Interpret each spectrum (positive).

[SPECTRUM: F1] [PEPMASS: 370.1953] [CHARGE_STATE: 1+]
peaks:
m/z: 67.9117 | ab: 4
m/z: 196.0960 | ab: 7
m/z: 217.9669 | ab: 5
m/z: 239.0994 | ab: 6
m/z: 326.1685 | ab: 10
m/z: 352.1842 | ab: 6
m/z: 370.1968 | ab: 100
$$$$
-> No confident match or formula. Elutes at 1.3 min.

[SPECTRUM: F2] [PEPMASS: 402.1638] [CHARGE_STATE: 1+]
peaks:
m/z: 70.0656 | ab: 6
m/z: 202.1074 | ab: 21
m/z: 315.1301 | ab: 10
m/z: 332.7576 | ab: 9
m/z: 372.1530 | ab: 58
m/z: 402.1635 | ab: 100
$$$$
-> No confident match or formula. Elutes at 2.1 min.

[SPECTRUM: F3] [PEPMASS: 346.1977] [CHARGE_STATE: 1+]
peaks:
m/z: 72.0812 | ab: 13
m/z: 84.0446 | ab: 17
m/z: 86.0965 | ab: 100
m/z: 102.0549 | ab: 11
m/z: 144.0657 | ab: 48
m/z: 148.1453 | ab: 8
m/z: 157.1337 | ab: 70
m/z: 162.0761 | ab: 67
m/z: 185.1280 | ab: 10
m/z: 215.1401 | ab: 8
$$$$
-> Ion C15H28N3O6+, likely [M+H]+ of C15H27N3O6; structure open. Elutes at 1.8 min.
Peaks: 72.0812: C4H10N+; 84.0446: C4H6NO+; 86.0965: C5H12N+; 102.0549: C4H8NO2+; 144.0657: C6H10NO3+; 148.1453: C6H18N3O+; 157.1337: C8H17N2O+; 162.0761: C6H12NO4+; 185.1280: C9H17N2O2+

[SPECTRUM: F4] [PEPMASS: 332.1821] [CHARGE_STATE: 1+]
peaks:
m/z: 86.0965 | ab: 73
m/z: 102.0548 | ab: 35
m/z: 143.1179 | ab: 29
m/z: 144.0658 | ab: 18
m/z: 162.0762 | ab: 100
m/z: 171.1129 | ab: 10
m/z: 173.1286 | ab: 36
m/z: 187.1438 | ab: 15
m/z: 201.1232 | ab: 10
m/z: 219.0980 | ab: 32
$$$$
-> Ion C14H26N3O6+, likely [M+H]+ of C14H25N3O6; structure open. Elutes at 1.9 min.
Peaks: 86.0965: C5H12N+; 102.0548: C4H8NO2+; 143.1179: C7H15N2O+; 144.0658: C6H10NO3+; 162.0762: C6H12NO4+; 171.1129: C8H15N2O2+; 173.1286: C8H17N2O2+; 187.1438: C9H19N2O2+; 201.1232: C9H17N2O3+; 219.0980: C8H15N2O5+

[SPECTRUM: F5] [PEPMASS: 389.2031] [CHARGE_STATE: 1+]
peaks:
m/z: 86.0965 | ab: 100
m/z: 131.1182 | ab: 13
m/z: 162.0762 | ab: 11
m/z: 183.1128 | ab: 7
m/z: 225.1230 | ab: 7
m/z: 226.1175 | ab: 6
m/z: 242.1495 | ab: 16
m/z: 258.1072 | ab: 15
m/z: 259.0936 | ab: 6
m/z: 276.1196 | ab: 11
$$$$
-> Ion C16H29N4O7+, likely [M+H]+ of C16H28N4O7; structure open. Elutes at 0.8 min.
Ranked candidates for C16H28N4O7 [M+H]+: 0.17 Ile-Gln-Glu, CCC(C)C(N)C(=O)NC(CCC(N)=O)C(=O)NC(CCC(=O)O)C(=O)O; 0.11 Leu-Gln-Glu, CC(C)CC(N)C(=O)NC(CCC(N)=O)C(=O)NC(CCC(=O)O)C(=O)O; 0.72 not listed
Peaks: 86.0965: C5H12N+; 131.1182: C6H15N2O+; 162.0762: C6H12NO4+; 183.1128: C9H15N2O2+; 225.1230: C11H17N2O3+; 242.1495: C11H20N3O3+; 276.1196: C10H18N3O6+

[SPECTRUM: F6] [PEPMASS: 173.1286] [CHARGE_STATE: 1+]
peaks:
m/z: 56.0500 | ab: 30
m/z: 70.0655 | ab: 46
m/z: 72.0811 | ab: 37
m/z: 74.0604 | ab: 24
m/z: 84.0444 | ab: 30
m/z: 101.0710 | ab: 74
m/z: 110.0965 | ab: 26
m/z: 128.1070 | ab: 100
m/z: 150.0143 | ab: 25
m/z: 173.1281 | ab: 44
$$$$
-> Composition C8H17N2O2+; not identified further. Elutes at 0.8 min.
Peaks: 56.0500: C3H6N+; 70.0655: C4H8N+; 72.0811: C4H10N+; 74.0604: C3H8NO+; 84.0444: C4H6NO+; 101.0710: C4H9N2O+; 110.0965: C7H12N+; 128.1070: C7H14NO+; 173.1281: C8H17N2O2+ precursor

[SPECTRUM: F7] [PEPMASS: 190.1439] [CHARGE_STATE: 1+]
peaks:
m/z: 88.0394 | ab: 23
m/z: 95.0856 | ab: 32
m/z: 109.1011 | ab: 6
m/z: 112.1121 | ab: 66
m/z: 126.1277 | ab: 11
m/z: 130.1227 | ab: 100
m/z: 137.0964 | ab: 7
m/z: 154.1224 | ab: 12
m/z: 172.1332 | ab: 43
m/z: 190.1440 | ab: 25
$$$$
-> Ion C9H20NO3+, likely [M+H]+ of C9H19NO3; structure open. Elutes at 1.7 min.
Ranked candidates for C9H19NO3 [M+H]+: 0.19 CCCCCC(O)C(N)CC(=O)O (in silico); 0.03 CCCCC(O)CC(N)CC(=O)O (in silico); 0.78 not listed
Peaks: 88.0394: C3H6NO2+; 95.0856: C7H11+; 109.1011: C8H13+; 112.1121: C7H14N+; 126.1277: C8H16N+; 130.1227: C7H16NO+; 137.0964: C9H13O+; 154.1224: C9H16NO+; 172.1332: C9H18NO2+; 190.1440: C9H20NO3+ precursor

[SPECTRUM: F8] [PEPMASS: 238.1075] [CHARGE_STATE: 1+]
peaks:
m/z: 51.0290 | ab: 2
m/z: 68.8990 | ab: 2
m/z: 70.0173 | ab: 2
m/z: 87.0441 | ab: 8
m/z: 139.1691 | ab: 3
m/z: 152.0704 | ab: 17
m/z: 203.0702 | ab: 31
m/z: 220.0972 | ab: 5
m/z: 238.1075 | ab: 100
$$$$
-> Composition C12H16NO4+; not identified further. Elutes at 2.1 min.
Peaks: 87.0441: C4H7O2+; 152.0704: C8H10NO2+; 203.0702: C12H11O3+; 220.0972: C12H14NO3+; 238.1075: C12H16NO4+ precursor

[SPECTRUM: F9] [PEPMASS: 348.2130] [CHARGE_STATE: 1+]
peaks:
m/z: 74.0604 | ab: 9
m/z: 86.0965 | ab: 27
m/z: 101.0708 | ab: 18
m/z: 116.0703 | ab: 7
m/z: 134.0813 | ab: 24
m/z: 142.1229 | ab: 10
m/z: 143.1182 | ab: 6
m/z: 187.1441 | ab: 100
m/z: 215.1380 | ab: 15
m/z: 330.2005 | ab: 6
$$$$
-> Ion C15H30N3O6+, likely [M+H]+ of C15H29N3O6; structure open. Elutes at 1.4 min.
Peaks: 74.0604: C3H8NO+; 86.0965: C5H12N+; 101.0708: C4H9N2O+; 116.0703: C5H10NO2+; 134.0813: C5H12NO3+; 142.1229: C8H16NO+; 143.1182: C7H15N2O+; 187.1441: C9H19N2O2+; 215.1380: C10H19N2O3+

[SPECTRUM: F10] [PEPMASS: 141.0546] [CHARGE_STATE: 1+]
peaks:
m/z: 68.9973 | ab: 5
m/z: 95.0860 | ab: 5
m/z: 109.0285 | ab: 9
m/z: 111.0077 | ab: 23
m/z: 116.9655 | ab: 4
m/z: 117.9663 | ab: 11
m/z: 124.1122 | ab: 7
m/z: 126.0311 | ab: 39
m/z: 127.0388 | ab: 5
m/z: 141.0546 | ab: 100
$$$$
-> Composition C7H9O3+; not identified further. Possibly formed in the source. Elutes at 1.7 min.
Peaks: 68.9973: C3HO2+; 109.0285: C6H5O2+; 111.0077: C5H3O3+; 126.0311: C6H6O3+•; 127.0388: C6H7O3+; 141.0546: C7H9O3+ precursor

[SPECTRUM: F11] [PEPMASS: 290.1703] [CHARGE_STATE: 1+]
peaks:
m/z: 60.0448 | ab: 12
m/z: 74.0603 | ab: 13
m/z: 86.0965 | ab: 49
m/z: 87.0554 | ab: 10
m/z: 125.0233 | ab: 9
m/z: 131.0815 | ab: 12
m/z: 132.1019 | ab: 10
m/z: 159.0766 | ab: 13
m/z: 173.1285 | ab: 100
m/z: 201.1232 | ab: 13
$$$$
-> Ion C12H24N3O5+, likely [M+H]+ of C12H23N3O5; structure open. Elutes at 0.9 min.
Peaks: 60.0448: C2H6NO+; 74.0603: C3H8NO+; 86.0965: C5H12N+; 87.0554: C3H7N2O+; 125.0233: C6H5O3+; 131.0815: C5H11N2O2+; 132.1019: C6H14NO2+; 159.0766: C6H11N2O3+; 173.1285: C8H17N2O2+; 201.1232: C9H17N2O3+

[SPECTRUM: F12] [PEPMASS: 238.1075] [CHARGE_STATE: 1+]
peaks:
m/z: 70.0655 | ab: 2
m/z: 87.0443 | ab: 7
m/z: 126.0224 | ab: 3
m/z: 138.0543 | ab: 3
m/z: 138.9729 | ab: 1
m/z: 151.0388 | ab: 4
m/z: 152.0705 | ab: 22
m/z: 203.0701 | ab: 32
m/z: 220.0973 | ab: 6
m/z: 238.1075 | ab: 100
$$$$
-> Composition C12H16NO4+; not identified further. Elutes at 1.7 min.
Peaks: 70.0655: C4H8N+; 87.0443: C4H7O2+; 138.0543: C7H8NO2+; 151.0388: C8H7O3+; 152.0705: C8H10NO2+; 203.0701: C12H11O3+; 220.0973: C12H14NO3+; 238.1075: C12H16NO4+ precursor

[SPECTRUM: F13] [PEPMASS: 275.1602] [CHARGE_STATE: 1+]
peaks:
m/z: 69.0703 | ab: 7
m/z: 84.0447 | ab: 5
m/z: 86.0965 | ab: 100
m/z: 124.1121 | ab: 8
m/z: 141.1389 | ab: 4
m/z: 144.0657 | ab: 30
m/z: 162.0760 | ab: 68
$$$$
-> Ion C12H23N2O5+, likely [M+H]+ of C12H22N2O5; structure open. Likely class: Carboxylic acids and derivatives. Elutes at 1.2 min.
Ranked candidates for C12H22N2O5 [M+H]+: 0.11 COC(=O)C(CCC(=O)O)NC(=O)C(N)CC(C)C (in silico); 0.89 not listed
Peaks: 69.0703: C5H9+; 84.0447: C4H6NO+; 86.0965: C5H12N+; 124.1121: C8H14N+; 141.1389: C8H17N2+; 144.0657: C6H10NO3+; 162.0760: C6H12NO4+

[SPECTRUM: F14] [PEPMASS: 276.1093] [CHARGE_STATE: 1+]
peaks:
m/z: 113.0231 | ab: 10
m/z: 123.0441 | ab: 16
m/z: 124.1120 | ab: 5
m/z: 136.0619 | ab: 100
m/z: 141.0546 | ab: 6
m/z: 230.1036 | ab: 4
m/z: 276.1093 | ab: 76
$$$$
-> Ion C12H14N5O3+, likely [M+H]+ of C12H13N5O3; structure open. Elutes at 1.1 min.
Ranked candidates for C12H13N5O3 [M+H]+: 0.17 C#CC1(CO)OC(n2cnc3c(N)ncnc32)CC1O; 0.17 5-(6-aminopurin-9-yl)-2-(2H-oxet-2-yl)oxolan-3-ol, Nc1ncnc2c1ncn2C1CC(O)C(C2C=CO2)O1; 0.66 not listed
Peaks: 113.0231: C5H5O3+; 123.0441: C7H7O2+; 136.0619: C5H6N5+; 141.0546: C7H9O3+; 230.1036: C11H12N5O+; 276.1093: C12H14N5O3+ precursor

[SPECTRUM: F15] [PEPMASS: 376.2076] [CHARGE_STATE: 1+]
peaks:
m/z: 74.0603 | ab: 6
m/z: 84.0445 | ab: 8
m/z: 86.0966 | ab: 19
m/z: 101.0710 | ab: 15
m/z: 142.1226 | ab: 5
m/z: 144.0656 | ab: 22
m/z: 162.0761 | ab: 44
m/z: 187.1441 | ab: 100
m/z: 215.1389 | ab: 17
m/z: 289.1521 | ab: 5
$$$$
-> Ion C16H30N3O7+, likely [M+H]+ of C16H29N3O7; structure open. Elutes at 2.0 min.
Peaks: 74.0603: C3H8NO+; 84.0445: C4H6NO+; 86.0966: C5H12N+; 101.0710: C4H9N2O+; 142.1226: C8H16NO+; 144.0656: C6H10NO3+; 162.0761: C6H12NO4+; 187.1441: C9H19N2O2+; 215.1389: C10H19N2O3+

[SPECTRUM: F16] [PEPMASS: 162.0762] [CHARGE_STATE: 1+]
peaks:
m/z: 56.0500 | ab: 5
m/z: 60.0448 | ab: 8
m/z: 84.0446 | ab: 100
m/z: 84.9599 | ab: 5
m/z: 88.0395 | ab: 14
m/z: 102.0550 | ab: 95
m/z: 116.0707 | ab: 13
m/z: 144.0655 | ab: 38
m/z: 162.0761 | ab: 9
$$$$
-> Composition C6H12NO4+; not identified further. Likely class: Carboxylic acids and derivatives. Elutes at 0.8 min.
Peaks: 56.0500: C3H6N+; 60.0448: C2H6NO+; 84.0446: C4H6NO+; 88.0395: C3H6NO2+; 102.0550: C4H8NO2+; 116.0707: C5H10NO2+; 144.0655: C6H10NO3+; 162.0761: C6H12NO4+ precursor

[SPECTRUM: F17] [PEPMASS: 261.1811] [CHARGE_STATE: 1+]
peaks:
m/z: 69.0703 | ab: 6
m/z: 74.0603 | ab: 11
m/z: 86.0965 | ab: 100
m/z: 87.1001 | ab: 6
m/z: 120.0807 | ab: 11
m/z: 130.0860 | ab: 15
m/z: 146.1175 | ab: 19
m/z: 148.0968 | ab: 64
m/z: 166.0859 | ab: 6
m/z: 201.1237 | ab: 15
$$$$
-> Ion C12H25N2O4+, likely [M+H]+ of C12H24N2O4; structure open. Elutes at 2.1 min.
Ranked candidates for C12H24N2O4 [M+H]+: 0.20 CCOC(=O)C(NC(=O)C(N)C(C)CC)C(C)O (in silico); 0.80 not listed
Peaks: 69.0703: C5H9+; 74.0603: C3H8NO+; 86.0965: C5H12N+; 120.0807: C8H10N+; 130.0860: C6H12NO2+; 146.1175: C7H16NO2+; 148.0968: C6H14NO3+; 166.0859: C9H12NO2+; 201.1237: C9H17N2O3+

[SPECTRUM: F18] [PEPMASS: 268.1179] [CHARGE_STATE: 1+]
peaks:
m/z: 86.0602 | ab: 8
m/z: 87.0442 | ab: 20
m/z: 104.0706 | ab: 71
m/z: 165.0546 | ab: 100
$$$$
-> Composition C13H18NO5+; not identified further. Elutes at 2.0 min.
Peaks: 86.0602: C4H8NO+; 87.0442: C4H7O2+; 104.0706: C4H10NO2+; 165.0546: C9H9O3+

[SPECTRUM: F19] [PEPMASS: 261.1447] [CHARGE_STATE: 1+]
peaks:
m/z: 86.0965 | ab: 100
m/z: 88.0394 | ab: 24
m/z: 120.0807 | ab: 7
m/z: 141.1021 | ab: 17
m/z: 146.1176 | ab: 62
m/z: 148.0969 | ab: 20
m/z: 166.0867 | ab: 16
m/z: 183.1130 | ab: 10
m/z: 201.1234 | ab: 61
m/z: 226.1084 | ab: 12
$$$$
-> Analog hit: aspartylleucine | CC(C)CC(NC(=O)C(N)CC(=O)O)C(=O)O | [M+H]+ | delta +14.0157 | +CH2. Likely C11H20N2O5, observed as [M+H]+. Most simply one more CH2 (methylated form or homolog), position undetermined. The scaffold is a hypothesis. Elutes at 2.1 min.
Peaks: 86.0965: C5H12N+; 88.0394: C3H6NO2+; 120.0807: C8H10N+; 141.1021: C7H13N2O+; 146.1176: C7H16NO2+; 166.0867: C9H12NO2+; 183.1130: C9H15N2O2+; 201.1234: C9H17N2O3+

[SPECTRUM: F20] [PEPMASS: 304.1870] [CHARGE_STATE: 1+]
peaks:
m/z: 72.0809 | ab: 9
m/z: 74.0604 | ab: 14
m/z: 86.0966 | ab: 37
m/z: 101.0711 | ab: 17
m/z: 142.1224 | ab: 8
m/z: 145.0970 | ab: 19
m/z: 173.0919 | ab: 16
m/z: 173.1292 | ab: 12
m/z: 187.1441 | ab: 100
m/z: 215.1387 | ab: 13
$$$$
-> Ion C13H26N3O5+, likely [M+H]+ of C13H25N3O5; structure open. Elutes at 1.1 min.
Ranked candidates for C13H25N3O5 [M+H]+: 0.29 Thr-Leu-Ala, CC(C)CC(NC(=O)C(N)C(C)O)C(=O)NC(C)C(=O)O; 0.12 Thr-Ile-Ala, CCC(C)C(NC(=O)C(N)C(C)O)C(=O)NC(C)C(=O)O; 0.59 not listed
Peaks: 72.0809: C4H10N+; 74.0604: C3H8NO+; 86.0966: C5H12N+; 101.0711: C4H9N2O+; 142.1224: C8H16NO+; 145.0970: C6H13N2O2+; 173.0919: C7H13N2O3+; 173.1292: C8H17N2O2+; 187.1441: C9H19N2O2+; 215.1387: C10H19N2O3+

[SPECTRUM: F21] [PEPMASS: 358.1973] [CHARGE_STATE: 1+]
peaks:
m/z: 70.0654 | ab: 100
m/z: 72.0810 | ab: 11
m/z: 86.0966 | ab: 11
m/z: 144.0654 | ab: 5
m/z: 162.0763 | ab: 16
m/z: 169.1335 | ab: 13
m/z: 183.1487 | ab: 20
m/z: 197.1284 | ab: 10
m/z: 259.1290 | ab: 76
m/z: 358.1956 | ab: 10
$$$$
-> Ion C16H28N3O6+, likely [M+H]+ of C16H27N3O6; structure open. Elutes at 1.4 min.
Peaks: 70.0654: C4H8N+; 72.0810: C4H10N+; 86.0966: C5H12N+; 144.0654: C6H10NO3+; 162.0763: C6H12NO4+; 169.1335: C9H17N2O+; 183.1487: C10H19N2O+; 197.1284: C10H17N2O2+; 259.1290: C11H19N2O5+; 358.1956: C16H28N3O6+ precursor

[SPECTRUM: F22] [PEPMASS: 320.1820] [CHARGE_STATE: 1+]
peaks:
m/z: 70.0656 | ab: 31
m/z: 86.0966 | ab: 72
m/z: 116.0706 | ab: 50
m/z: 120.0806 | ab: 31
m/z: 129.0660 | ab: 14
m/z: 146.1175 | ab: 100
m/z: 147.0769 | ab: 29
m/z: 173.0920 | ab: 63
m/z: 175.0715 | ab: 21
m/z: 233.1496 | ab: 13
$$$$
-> Ion C13H26N3O6+, likely [M+H]+ of C13H25N3O6; structure open. Likely class: Polypeptides. Elutes at 2.0 min.
Ranked candidates for C13H25N3O6 [M+H]+: 0.19 COC(=O)C(CC(C)C)NC(=O)C(CO)NC(=O)C(N)CO (in silico); 0.03 CCC(C)C(NC(=O)C(CO)NC(=O)C(N)CO)C(=O)OC (in silico); 0.78 not listed
Peaks: 70.0656: C4H8N+; 86.0966: C5H12N+; 116.0706: C5H10NO2+; 120.0806: C8H10N+; 129.0660: C5H9N2O2+; 146.1175: C7H16NO2+; 147.0769: C5H11N2O3+; 173.0920: C7H13N2O3+; 175.0715: C6H11N2O4+; 233.1496: C10H21N2O4+

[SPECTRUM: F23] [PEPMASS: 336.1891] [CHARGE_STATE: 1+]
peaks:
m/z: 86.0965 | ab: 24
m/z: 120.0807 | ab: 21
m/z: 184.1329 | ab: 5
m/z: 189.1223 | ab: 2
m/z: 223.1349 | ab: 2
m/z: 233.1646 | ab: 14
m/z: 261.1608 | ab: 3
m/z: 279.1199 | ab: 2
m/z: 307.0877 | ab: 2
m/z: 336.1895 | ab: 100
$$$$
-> Ion C15H27N3NaO4+, likely [M+Na]+ of C15H27N3O4; structure open. This ion alone may not settle the call. Elutes at 2.1 min.
Peaks: 86.0965: C5H12N+; 120.0807: C8H10N+; 184.1329: C10H18NO2+; 233.1646: C14H21N2O+; 336.1895: C15H27N3NaO4+ precursor

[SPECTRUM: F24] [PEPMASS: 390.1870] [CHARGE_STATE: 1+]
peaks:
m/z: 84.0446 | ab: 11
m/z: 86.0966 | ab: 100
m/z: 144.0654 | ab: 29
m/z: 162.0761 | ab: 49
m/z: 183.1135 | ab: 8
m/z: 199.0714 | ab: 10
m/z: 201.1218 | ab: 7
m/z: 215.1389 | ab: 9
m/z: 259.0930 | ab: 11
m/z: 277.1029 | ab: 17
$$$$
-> Ion C16H28N3O8+, likely [M+H]+ of C16H27N3O8; structure open. Elutes at 1.0 min.
Peaks: 84.0446: C4H6NO+; 86.0966: C5H12N+; 144.0654: C6H10NO3+; 162.0761: C6H12NO4+; 183.1135: C9H15N2O2+; 199.0714: C8H11N2O4+; 215.1389: C10H19N2O3+; 259.0930: C10H15N2O6+; 277.1029: C10H17N2O7+

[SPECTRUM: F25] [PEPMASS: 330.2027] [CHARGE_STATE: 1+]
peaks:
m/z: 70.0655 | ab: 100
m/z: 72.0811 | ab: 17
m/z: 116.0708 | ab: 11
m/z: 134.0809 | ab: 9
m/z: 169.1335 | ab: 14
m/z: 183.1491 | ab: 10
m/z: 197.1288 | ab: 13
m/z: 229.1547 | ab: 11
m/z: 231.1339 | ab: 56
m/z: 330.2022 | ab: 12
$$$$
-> Ion C15H28N3O5+, likely [M+H]+ of C15H27N3O5; structure open. Elutes at 1.2 min.
Peaks: 70.0655: C4H8N+; 72.0811: C4H10N+; 116.0708: C5H10NO2+; 134.0809: C5H12NO3+; 169.1335: C9H17N2O+; 183.1491: C10H19N2O+; 197.1288: C10H17N2O2+; 229.1547: C11H21N2O3+; 231.1339: C10H19N2O4+; 330.2022: C15H28N3O5+ precursor

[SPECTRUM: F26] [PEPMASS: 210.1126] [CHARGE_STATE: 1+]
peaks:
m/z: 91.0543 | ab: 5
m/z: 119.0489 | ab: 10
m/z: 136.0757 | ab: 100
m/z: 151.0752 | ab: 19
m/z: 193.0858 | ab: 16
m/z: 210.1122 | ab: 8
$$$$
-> C11H15NO3, seen as [M+H]+. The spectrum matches Tyrosine ethyl ester, CCOC(=O)C(N)Cc1ccc(O)cc1 (MSI level 2). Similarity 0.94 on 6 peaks. Elutes at 1.4 min.
Peaks: 91.0543: C7H7+ benzyl/tropylium; 119.0489: C8H7O+; 136.0757: C8H10NO+ tyrosine immonium; 151.0752: C9H11O2+; 193.0858: C11H13O3+; 210.1122: C11H16NO3+ precursor

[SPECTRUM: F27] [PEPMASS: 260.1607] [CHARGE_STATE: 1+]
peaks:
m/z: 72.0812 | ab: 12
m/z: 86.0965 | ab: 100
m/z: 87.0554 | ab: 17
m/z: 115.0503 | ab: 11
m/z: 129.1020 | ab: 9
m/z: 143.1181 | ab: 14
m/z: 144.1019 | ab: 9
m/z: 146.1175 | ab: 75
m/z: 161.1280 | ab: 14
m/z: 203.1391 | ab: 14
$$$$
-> Ion C11H22N3O4+, likely [M+H]+ of C11H21N3O4; structure open. Elutes at 2.1 min.
Peaks: 72.0812: C4H10N+; 86.0965: C5H12N+; 87.0554: C3H7N2O+; 115.0503: C4H7N2O2+; 129.1020: C6H13N2O+; 143.1181: C7H15N2O+; 144.1019: C7H14NO2+; 146.1175: C7H16NO2+; 161.1280: C7H17N2O2+; 203.1391: C9H19N2O3+

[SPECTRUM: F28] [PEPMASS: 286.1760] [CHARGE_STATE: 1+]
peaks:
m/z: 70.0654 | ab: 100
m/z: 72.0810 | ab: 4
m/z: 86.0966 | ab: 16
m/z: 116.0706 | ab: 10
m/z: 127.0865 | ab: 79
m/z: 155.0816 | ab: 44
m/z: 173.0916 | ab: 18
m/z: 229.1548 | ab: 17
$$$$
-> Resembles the [M+H]+ spectrum of diprotin A (CCC(C)C(N)C(=O)N1CCCC1C(=O)NC(C(=O)O)C(C)CC, m/z 342.2387); the precursor differs by -C4H8. Likely C13H23N3O4, observed as [M+H]+. The formula is firmer than the structure. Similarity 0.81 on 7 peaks. Elutes at 1.3 min.
Peaks: 70.0654: C4H8N+; 72.0810: C4H10N+; 86.0966: C5H12N+; 116.0706: C5H10NO2+; 127.0865: C6H11N2O+; 155.0816: C7H11N2O2+; 173.0916: C7H13N2O3+; 229.1548: C11H21N2O3+

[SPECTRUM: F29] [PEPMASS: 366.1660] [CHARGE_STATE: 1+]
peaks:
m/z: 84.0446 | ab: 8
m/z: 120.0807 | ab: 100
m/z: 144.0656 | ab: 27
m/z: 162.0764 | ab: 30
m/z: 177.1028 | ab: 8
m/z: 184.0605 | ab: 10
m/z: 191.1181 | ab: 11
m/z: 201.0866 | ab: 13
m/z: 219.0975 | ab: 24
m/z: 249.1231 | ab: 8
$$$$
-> Ion C17H24N3O6+, likely [M+H]+ of C17H23N3O6; structure open. Likely class: Polypeptides. Elutes at 2.0 min.
Peaks: 84.0446: C4H6NO+; 120.0807: C8H10N+; 144.0656: C6H10NO3+; 162.0764: C6H12NO4+; 177.1028: C10H13N2O+; 184.0605: C8H10NO4+; 191.1181: C11H15N2O+; 201.0866: C8H13N2O4+; 219.0975: C8H15N2O5+; 249.1231: C13H17N2O3+

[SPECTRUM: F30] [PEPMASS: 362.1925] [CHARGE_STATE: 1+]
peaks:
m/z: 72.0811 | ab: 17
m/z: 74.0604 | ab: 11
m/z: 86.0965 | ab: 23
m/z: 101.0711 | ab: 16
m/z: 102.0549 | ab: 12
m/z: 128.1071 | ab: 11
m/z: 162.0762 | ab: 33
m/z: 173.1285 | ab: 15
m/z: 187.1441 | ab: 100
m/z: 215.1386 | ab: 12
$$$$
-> Ion C15H28N3O7+, likely [M+H]+ of C15H27N3O7; structure open. Elutes at 1.3 min.
Peaks: 72.0811: C4H10N+; 74.0604: C3H8NO+; 86.0965: C5H12N+; 101.0711: C4H9N2O+; 102.0549: C4H8NO2+; 128.1071: C7H14NO+; 162.0762: C6H12NO4+; 173.1285: C8H17N2O2+; 187.1441: C9H19N2O2+; 215.1386: C10H19N2O3+

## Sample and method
Source given for the study: environmental samples
Instrument: Q Exactive
Preparation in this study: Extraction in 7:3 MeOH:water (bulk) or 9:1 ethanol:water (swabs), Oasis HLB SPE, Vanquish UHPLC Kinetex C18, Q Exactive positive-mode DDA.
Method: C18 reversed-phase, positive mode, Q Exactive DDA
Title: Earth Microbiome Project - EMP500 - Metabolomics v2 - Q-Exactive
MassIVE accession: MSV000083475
